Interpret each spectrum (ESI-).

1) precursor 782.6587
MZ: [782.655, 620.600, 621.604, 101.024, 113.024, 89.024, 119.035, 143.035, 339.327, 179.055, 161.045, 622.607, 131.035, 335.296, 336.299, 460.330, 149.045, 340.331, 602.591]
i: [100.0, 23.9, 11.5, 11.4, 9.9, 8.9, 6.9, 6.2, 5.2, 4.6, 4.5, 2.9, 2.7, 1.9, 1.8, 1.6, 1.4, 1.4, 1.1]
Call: Ion formula C46H88NO8-; adduct and structure open. Eluted at 13.3 min.
Fragment ions: m/z 89.024 C3H5O3-; m/z 101.024 C4H5O3-; m/z 113.024 C5H5O3-; m/z 119.035 C4H7O4-; m/z 131.035 C5H7O4-; m/z 143.035 C6H7O4-; m/z 149.045 C5H9O5-; m/z 161.045 C6H9O5-; m/z 179.055 C6H11O6-; m/z 335.296 C22H39O2-; m/z 339.327 C22H43O2-; m/z 460.330 C24H46NO7-; m/z 602.591 C40H76NO2-; m/z 620.600 C40H78NO3-; m/z 782.655 C46H88NO8- (precursor)

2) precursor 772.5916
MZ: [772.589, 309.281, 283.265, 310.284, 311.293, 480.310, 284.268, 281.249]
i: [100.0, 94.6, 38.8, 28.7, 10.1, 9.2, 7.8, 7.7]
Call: Level 3: PE 18:0_20:1 | C43H84NO8P | [M-H]-. Chain lengths come from the fragments; sn-positions and double-bond positions are open. Eluted at 13.3 min.
Fragment ions: m/z 281.249 C18H33O2-; m/z 283.265 C18H35O2-; m/z 309.281 C20H37O2-; m/z 311.293 C20H39O2-; m/z 480.310 C23H47NO7P-; m/z 772.589 C43H83NO8P- (precursor)

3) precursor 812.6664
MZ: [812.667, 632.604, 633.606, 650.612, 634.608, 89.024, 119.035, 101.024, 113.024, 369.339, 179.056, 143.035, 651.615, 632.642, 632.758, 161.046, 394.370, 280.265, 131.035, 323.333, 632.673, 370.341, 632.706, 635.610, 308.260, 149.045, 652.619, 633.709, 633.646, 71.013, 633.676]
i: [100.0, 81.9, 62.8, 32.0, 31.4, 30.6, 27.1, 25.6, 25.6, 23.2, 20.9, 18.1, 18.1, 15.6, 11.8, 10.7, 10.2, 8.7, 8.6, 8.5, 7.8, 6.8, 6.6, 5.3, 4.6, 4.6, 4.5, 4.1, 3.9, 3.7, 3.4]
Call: Lipid HexCer 41:1;O3 (C47H91NO9, [M-H]-); chains and positions are not fixed. Eluted at 13.5 min.
Fragment ions: m/z 71.013 C3H3O2-; m/z 89.024 C3H5O3-; m/z 101.024 C4H5O3-; m/z 113.024 C5H5O3-; m/z 119.035 C4H7O4-; m/z 131.035 C5H7O4-; m/z 143.035 C6H7O4-; m/z 149.045 C5H9O5-; m/z 161.046 C6H9O5-; m/z 179.056 C6H11O6-; m/z 280.265 C18H34NO-; m/z 308.260 C19H34NO2-; m/z 323.333 C22H43O-; m/z 369.339 C23H45O3-; m/z 394.370 C25H48NO2-; m/z 632.604 C41H78NO3-; m/z 632.673 C43H86NO-; m/z 650.612 C41H80NO4-; m/z 812.667 C47H90NO9- (precursor)

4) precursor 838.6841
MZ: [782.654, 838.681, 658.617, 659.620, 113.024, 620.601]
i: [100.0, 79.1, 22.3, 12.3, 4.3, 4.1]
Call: Likely formula C49H93NO9 ([M-H]-, ion C49H92NO9-). Eluted at 13.5 min.
Fragment ions: m/z 113.024 C5H5O3-; m/z 620.601 C40H78NO3-; m/z 658.617 C43H80NO3-; m/z 782.654 C46H88NO8-; m/z 838.681 C49H92NO9- (precursor)

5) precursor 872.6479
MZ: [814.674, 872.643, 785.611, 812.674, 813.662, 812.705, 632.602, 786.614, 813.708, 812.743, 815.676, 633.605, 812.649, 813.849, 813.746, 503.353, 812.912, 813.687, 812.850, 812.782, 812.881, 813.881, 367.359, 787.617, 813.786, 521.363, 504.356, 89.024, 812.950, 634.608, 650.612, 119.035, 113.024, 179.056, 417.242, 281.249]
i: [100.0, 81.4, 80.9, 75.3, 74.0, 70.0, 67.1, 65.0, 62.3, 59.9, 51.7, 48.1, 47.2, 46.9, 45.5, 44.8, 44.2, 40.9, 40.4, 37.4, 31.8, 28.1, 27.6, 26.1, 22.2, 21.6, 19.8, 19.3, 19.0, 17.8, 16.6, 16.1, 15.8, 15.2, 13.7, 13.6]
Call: PS 18:1_24:0, C48H92NO10P, [M-H]-; phosphatidylserine by its class-specific fragments. Eluted at 13.5 min.
Fragment ions: m/z 89.024 C3H5O3-; m/z 113.024 C5H5O3-; m/z 119.035 C4H7O4-; m/z 179.056 C6H11O6-; m/z 281.249 C18H33O2-; m/z 367.359 C24H47O2-; m/z 503.353 C27H52O6P-; m/z 521.363 C27H54O7P-; m/z 632.602 C41H78NO3-; m/z 650.612 C41H80NO4-; m/z 872.643 C48H91NO10P- (precursor)

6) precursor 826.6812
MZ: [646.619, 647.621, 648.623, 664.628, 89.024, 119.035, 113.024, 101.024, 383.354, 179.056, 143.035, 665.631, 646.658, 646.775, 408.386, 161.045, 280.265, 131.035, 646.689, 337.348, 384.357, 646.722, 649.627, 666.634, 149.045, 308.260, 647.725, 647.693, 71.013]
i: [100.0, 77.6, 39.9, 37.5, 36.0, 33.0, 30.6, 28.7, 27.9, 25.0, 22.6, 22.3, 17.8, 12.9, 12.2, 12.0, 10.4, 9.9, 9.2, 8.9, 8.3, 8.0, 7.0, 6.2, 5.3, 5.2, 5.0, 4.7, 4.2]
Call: Likely formula C48H93NO9 ([M-H]-, ion C48H92NO9-). Eluted at 13.6 min.
Fragment ions: m/z 71.013 C3H3O2-; m/z 89.024 C3H5O3-; m/z 101.024 C4H5O3-; m/z 113.024 C5H5O3-; m/z 119.035 C4H7O4-; m/z 131.035 C5H7O4-; m/z 143.035 C6H7O4-; m/z 149.045 C5H9O5-; m/z 161.045 C6H9O5-; m/z 179.056 C6H11O6-; m/z 280.265 C18H34NO-; m/z 308.260 C19H34NO2-; m/z 337.348 C23H45O-; m/z 383.354 C24H47O3-; m/z 408.386 C26H50NO2-; m/z 646.619 C42H80NO3-; m/z 646.689 C44H88NO-; m/z 664.628 C42H82NO4-

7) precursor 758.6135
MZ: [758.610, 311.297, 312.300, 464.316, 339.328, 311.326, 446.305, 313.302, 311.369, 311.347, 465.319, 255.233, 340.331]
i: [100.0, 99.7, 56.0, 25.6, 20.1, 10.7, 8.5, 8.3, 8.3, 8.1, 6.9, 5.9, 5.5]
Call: Likely formula C43H86NO7P ([M-H]-, ion C43H85NO7P-). Likely class: Glycerophospholipids. Eluted at 13.9 min.
Fragment ions: m/z 255.233 C16H31O2-; m/z 311.297 C20H39O2-; m/z 311.369 C22H47-; m/z 339.328 C22H43O2-; m/z 446.305 C23H45NO5P-; m/z 464.316 C23H47NO6P-; m/z 758.610 C43H85NO7P- (precursor)

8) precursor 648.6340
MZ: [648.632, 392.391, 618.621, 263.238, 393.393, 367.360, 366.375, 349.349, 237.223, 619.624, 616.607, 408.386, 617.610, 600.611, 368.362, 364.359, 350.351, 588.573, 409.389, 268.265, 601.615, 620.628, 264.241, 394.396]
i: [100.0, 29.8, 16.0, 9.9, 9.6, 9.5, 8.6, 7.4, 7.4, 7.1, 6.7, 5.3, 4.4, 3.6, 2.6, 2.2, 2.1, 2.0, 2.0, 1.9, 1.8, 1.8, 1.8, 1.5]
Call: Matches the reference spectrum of Cer 42:1;O2: C42H83NO3, ion [M-H]-. Belongs to ceramide. Eluted at 13.9 min.
Fragment ions: m/z 237.223 C16H29O-; m/z 263.238 C18H31O-; m/z 268.265 C17H34NO-; m/z 349.349 C24H45O-; m/z 366.375 C24H48NO-; m/z 367.360 C24H47O2-; m/z 392.391 C26H50NO-; m/z 408.386 C26H50NO2-; m/z 648.632 C42H82NO3- (precursor)

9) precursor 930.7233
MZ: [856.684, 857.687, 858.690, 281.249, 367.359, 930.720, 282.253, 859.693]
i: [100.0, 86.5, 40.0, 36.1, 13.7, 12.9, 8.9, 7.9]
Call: Level 3: PC 18:1_24:0 | C50H98NO8P | [M+CH3COO]-. Double-bond positions are not determined. Eluted at 13.9 min.
Fragment ions: m/z 281.249 C18H33O2-; m/z 367.359 C24H47O2-; m/z 930.720 C52H101NO10P- (precursor)

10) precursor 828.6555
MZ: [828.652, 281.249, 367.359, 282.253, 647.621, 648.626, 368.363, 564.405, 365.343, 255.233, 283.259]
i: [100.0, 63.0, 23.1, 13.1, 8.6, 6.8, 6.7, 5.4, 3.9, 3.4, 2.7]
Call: Likely formula C47H92NO8P ([M-H]-, ion C47H91NO8P-). Likely class: Glycerophospholipids. Eluted at 14.0 min.
Fragment ions: m/z 255.233 C16H31O2-; m/z 281.249 C18H33O2-; m/z 365.343 C24H45O2-; m/z 367.359 C24H47O2-; m/z 564.405 C29H59NO7P-; m/z 828.652 C47H91NO8P- (precursor)

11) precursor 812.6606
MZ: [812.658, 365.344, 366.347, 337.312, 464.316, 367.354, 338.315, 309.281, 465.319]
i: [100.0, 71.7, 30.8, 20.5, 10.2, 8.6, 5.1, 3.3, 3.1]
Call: Likely formula C47H92NO7P ([M-H]-, ion C47H91NO7P-). Likely class: Glycerophospholipids. Eluted at 14.1 min.
Fragment ions: m/z 309.281 C20H37O2-; m/z 337.312 C22H41O2-; m/z 365.344 C24H45O2-; m/z 464.316 C23H47NO6P-; m/z 812.658 C47H91NO7P- (precursor)

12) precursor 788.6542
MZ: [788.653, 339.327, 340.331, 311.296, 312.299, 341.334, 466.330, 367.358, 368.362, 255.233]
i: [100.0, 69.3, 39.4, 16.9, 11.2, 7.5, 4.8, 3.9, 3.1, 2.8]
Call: Lipid PE O-40:0 (C45H92NO7P, [M-H]-); chains and positions are not fixed. Eluted at 14.1 min.
Fragment ions: m/z 255.233 C16H31O2-; m/z 311.296 C20H39O2-; m/z 339.327 C22H43O2-; m/z 367.358 C24H47O2-; m/z 466.330 C23H49NO6P-; m/z 788.653 C45H91NO7P- (precursor)

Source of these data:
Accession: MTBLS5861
